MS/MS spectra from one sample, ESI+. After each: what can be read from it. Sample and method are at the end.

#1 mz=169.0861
109.065 999 C7H9O+ (C2H4O2 lost)
128.019 657
81.070 559 C6H9+ (C3H4O3 lost)
169.086 440 C9H13O3+ (precursor)
146.030 402
123.081 312 C8H11O+ (CH2O2 lost)
123.117 262
91.054 250 C7H7+ (C2H6O3 lost)
127.075 180 C7H11O2+ (C2H2O lost)
137.060 172 C8H9O2+ (CH4O lost)
ID: The ion is C9H13O3+. Retention 7 s.

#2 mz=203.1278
125.096 999 C8H13O+ (C2H6O3 lost)
97.101 898 C7H13+
83.086 553 C6H11+
203.128 354 C10H19O4+ (precursor)
107.086 330 C8H11+ (C2H8O4 lost)
55.055 272 C4H7+
153.091 202 C9H13O2+ (CH6O2 lost)
111.080 190 C7H11O+ (C3H8O3 lost)
139.112 187 C9H15O+ (CH2O2 + H2O lost)
135.080 180 C9H11O+ (CH8O3 lost)
ID: The ion is C10H19O4+. Retention 17 s.

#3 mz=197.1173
179.107 999 C11H15O2+ (H2O lost)
197.117 986 C11H17O3+ (precursor)
137.096 754 C9H13O+ (C2H4O2 lost)
123.080 742 C8H11O+ (C3H6O2 lost)
119.086 495 C9H11+ (C2H6O3 lost)
95.086 457 C7H11+
133.101 391 C10H13+ (CH2O2 + H2O lost)
165.091 385 C10H13O2+ (CH4O lost)
161.096 370 C11H13O+ (2 H2O lost)
81.070 346 C6H9+
ID: The ion is C11H17O3+. Retention 18 s.

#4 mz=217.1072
155.070 999 C8H11O3+ (C2H6O2 lost)
217.107 953 C10H17O5+ (precursor)
173.081 932 C8H13O4+ (C2H4O lost)
111.044 663 C6H7O2+
139.112 524 C9H15O+ (CH2O4 lost)
121.101 457 C9H13+ (CH4O5 lost)
125.096 440 C8H13O+ (C2H4O4 lost)
97.101 396 C7H13+
83.049 347 C5H7O+
129.055 324 C6H9O3+ (C4H8O2 lost)
ID: Best ion formula, uncertain: C10H17O5+. Retention 19 s.

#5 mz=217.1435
155.070 999 C8H11O3+ (C3H10O lost)
173.081 747 C8H13O4+ (C3H8 lost)
139.112 521 C9H15O+ (C2H6O3 lost)
121.101 486 C9H13+ (C2H8O4 lost)
111.044 482 C6H7O2+
97.101 407 C7H13+
125.096 335 C8H13O+ (C3H8O3 lost)
129.054 277 C6H9O3+ (C5H12O lost)
107.086 225 C8H11+
81.070 222 C6H9+
ID: C11H21O4+; most likely C11H20O4 as [M+H]+. No structure assigned. Retention 24 s.
Possible structures for C11H20O4 [M+H]+ (probability): Undecanedioic acid, O=C(O)CCCCCCCCCC(=O)O 0.08; 10-Methoxy-10-oxodecanoic acid, COC(=O)CCCCCCCCC(=O)O 0.06; something else 0.86

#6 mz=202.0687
202.069 999 C6H13NNaO5+ (precursor)
143.032 812 C4H8NaO4+ (C2H5NO lost)
112.037 167 C3H7NNaO2+ (C3H6O3 lost)
113.021 155 C3H6NaO3+ (C3H7NO2 lost)
82.026 52 C2H5NNaO+
184.059 41 C6H11NNaO4+ (H2O lost)
72.915 29
93.900 27
ID: C6H13NNaO5+; most likely C6H13NO5 as [M+Na]+. No structure assigned. Likely class: Organooxygen compounds. Retention 57 s.
Possible structures for C6H13NO5 [M+Na]+ (probability): Glucosamine, NC1C(O)OC(CO)C(O)C1O 0.30; 2-amino-3,4,5,6-tetrahydroxyhexanal, NC(C=O)C(O)C(O)C(O)CO 0.10; 6-iminohexane-1,2,3,4,5-pentol, N=CC(O)C(O)C(O)C(O)CO 0.03; something else 0.57

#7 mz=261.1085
261.108 999 C10H17N2O6+ (precursor)
202.095 124
246.085 110 C9H14N2O6+•
213.087 37 C9H13N2O4+ (CH4O2 lost)
153.066 34 C7H9N2O2+
167.082 31 C8H11N2O2+ (C2H6O4 lost)
80.948 20
126.055 17 C6H8NO2+
225.087 16 C10H13N2O4+ (2 H2O lost)
154.074 13 C7H10N2O2+•
ID: C10H17N2O6+; most likely C10H16N2O6 as [M+H]+. No structure assigned. Retention 58 s.
Possible structures for C10H16N2O6 [M+H]+ (probability): COC1=C(N)CC(O)(CO)C(O)C1=NCC(=O)O (in silico) 0.12; COC1=C(N)C(O)C(O)(CO)CC1=NCC(=O)O (in silico) 0.07; something else 0.81

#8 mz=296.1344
296.134 999 C11H22NO8+ (precursor)
278.124 555 C11H20NO7+ (H2O lost)
116.071 254 C5H10NO2+
74.060 159 C3H8NO+
130.086 138 C6H12NO2+
264.108 132 C10H18NO7+ (CH4O lost)
260.113 109 C11H18NO6+ (2 H2O lost)
134.081 82 C5H12NO3+
242.102 81 C11H16NO5+ (3 H2O lost)
85.028 79 C4H5O2+
ID: C11H22NO8+; most likely C11H21NO8 as [M+H]+. No structure assigned. Retention 58 s.

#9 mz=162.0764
103.039 999 C4H7O3+ (C2H5NO lost)
162.076 881 C6H12NO4+ (precursor)
60.081 610 C3H10N+
118.086 535 C5H12NO2+ (CO2 lost)
84.044 365 C4H6NO+ (C2H6O3 lost)
72.044 353 C3H6NO+ (C3H6O3 lost)
85.028 343 C4H5O2+ (C2H7NO2 lost)
144.066 271 C6H10NO3+ (H2O lost)
102.091 231
102.055 223 C4H8NO2+ (C2H4O2 lost)
ID: The ion is C6H12NO4+. Retention 59 s.

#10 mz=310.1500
310.150 999 C12H24NO8+ (precursor)
292.139 600 C12H22NO7+ (H2O lost)
130.086 453 C6H12NO2+
278.123 204 C11H20NO7+ (CH4O lost)
146.081 176 C6H12NO3+
74.060 151 C3H8NO+
58.065 147 C3H8N+
274.129 108 C12H20NO6+ (2 H2O lost)
87.044 107 C4H7O2+
98.060 105 C5H8NO+
ID: The ion is C12H24NO8+. Retention 60 s.

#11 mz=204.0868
138.055 999 C7H8NO2+ (CH6O3 lost)
126.055 607 C6H8NO2+ (C2H6O3 lost)
144.066 379 C6H10NO3+ (C2H4O2 lost)
84.044 333 C4H6NO+
168.066 127 C8H10NO3+ (2 H2O lost)
96.044 125 C5H6NO+
98.060 122 C5H8NO+
186.076 87 C8H12NO4+ (H2O lost)
204.087 84 C8H14NO5+ (precursor)
97.028 78 C5H5O2+
ID: The ion is C8H14NO5+. Likely class: Organooxygen compounds. May be an in-source fragment. Retention 61 s.

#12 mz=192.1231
160.097 999 C7H14NO3+ (CH4O lost)
74.060 665 C3H8NO+
118.086 589 C5H12NO2+ (C3H6O2 lost)
192.123 539 C8H18NO4+ (precursor)
98.060 304 C5H8NO+ (C3H10O3 lost)
102.055 263 C4H8NO2+ (C4H10O2 lost)
88.076 212 C4H10NO+
119.049 160
100.076 154 C5H10NO+ (C3H8O3 lost)
114.055 148 C5H8NO2+ (C3H10O2 lost)
ID: The ion is C8H18NO4+. Retention 62 s.

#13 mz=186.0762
138.055 999 C7H8NO2+ (CH4O2 lost)
144.066 653 C6H10NO3+ (C2H2O lost)
126.055 420 C6H8NO2+ (C2H4O2 lost)
186.076 308 C8H12NO4+ (precursor)
98.060 206 C5H8NO+ (C3H4O3 lost)
168.066 187 C8H10NO3+ (H2O lost)
96.044 176 C5H6NO+ (C3H6O3 lost)
97.028 87 C5H5O2+ (C3H7NO2 lost)
84.044 87 C4H6NO+
60.045 72 C2H6NO+
ID: The ion is C8H12NO4+. Likely class: Organooxygen compounds. May be an in-source fragment. Retention 63 s.

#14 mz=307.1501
307.150 999 C12H23N2O7+ (precursor)
289.139 333 C12H21N2O6+ (H2O lost)
271.129 212 C12H19N2O5+ (2 H2O lost)
235.108 211 C12H15N2O3+ (H8O4 lost)
253.119 191 C12H17N2O4+ (3 H2O lost)
193.097 146 C10H13N2O2+
152.071 145 C8H10NO2+
194.081 137 C10H12NO3+
135.044 123 C8H7O2+
110.060 119 C6H8NO+
ID: C12H23N2O7+; most likely C12H22N2O7 as [M+H]+. No structure assigned. Retention 63 s.

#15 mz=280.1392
280.139 999 C11H22NO7+ (precursor)
262.129 828 C11H20NO6+ (H2O lost)
248.113 503 C10H18NO6+ (CH4O lost)
244.118 273 C11H18NO5+ (2 H2O lost)
212.092 240 C10H14NO4+ (CH8O3 lost)
230.102 210 C10H16NO5+ (CH6O2 lost)
74.060 190 C3H8NO+
134.060 156 C8H8NO+
152.071 138 C8H10NO2+
104.071 128 C4H10NO2+
ID: C11H22NO7+; most likely C11H21NO7 as [M+H]+. No structure assigned. Retention 63 s.

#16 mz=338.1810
338.181 999 C14H28NO8+ (precursor)
160.097 640 C7H14NO3+
174.113 499 C8H16NO3+
118.086 409 C5H12NO2+
74.060 315 C3H8NO+
88.076 276 C4H10NO+
192.123 248 C8H18NO4+
98.060 247 C5H8NO+
306.154 199 C13H24NO7+ (CH4O lost)
142.086 184 C7H12NO2+
ID: The ion is C14H28NO8+. Likely class: Organooxygen compounds. Retention 64 s.

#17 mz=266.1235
103.039 999 C4H7O3+
266.124 780 C10H20NO7+ (precursor)
73.028 630 C3H5O2+
57.034 369 C3H5O+
248.113 333 C10H18NO6+ (H2O lost)
175.060 296 C7H11O5+ (C3H9NO2 lost)
230.103 217 C10H16NO5+ (2 H2O lost)
84.044 197 C4H6NO+
75.044 191 C3H7O2+
101.060 183 C5H9O2+
ID: The ion is C10H20NO7+. Retention 64 s.

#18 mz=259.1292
259.129 999 C11H19N2O5+ (precursor)
244.105 218 C10H16N2O5+•
184.084 136 C8H12N2O3+•
213.087 62 C9H13N2O4+ (C2H6O lost)
223.107 35 C11H15N2O3+ (2 H2O lost)
185.092 30 C8H13N2O3+ (C3H6O2 lost)
212.079 28 C9H12N2O4+•
170.081 14 C8H12NO3+ (C3H7NO2 lost)
208.084 14
151.086 13 C8H11N2O+
ID: C11H19N2O5+; most likely C11H18N2O5 as [M+H]+. No structure assigned. Retention 66 s.
Possible structures for C11H18N2O5 [M+H]+ (probability): aplysiapalythine C, CN=C1CC(O)(CO)CC(NCC(=O)O)=C1OC 0.29; COC1=C(NC=C(O)CO)CC(O)(CO)CC1=N (in silico) 0.06; something else 0.65

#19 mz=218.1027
138.055 999 C7H8NO2+ (C2H8O3 lost)
126.055 530 C6H8NO2+ (C3H8O3 lost)
84.044 331 C4H6NO+
98.060 156 C5H8NO+
96.044 152 C5H6NO+
85.028 134 C4H5O2+
218.102 130 C9H16NO5+ (precursor)
168.066 113 C8H10NO3+ (CH6O2 lost)
99.044 110 C5H7O2+
111.044 106 C6H7O2+
ID: The ion is C9H16NO5+. Retention 68 s.

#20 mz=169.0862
109.065 999 C7H9O+ (C2H4O2 lost)
128.019 688
81.070 575 C6H9+ (C3H4O3 lost)
169.086 507 C9H13O3+ (precursor)
146.030 427
123.080 375 C8H11O+ (CH2O2 lost)
127.075 280 C7H11O2+ (C2H2O lost)
113.964 266
91.054 241 C7H7+ (C2H6O3 lost)
123.117 236
ID: The ion is C9H13O3+. Retention 79 s.

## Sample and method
Listed for the study as a whole: Synechococcus, environmental samples
Acquired on: Q Exactive
Preparation in this study: Positive mode LC-MS/MS on a Q Exactive; marine dissolved organic matter and algal extracts.
Method: positive mode MS/MS, Q Exactive
Project: DOM Interlab-LCMS 2021 - lab22
MassIVE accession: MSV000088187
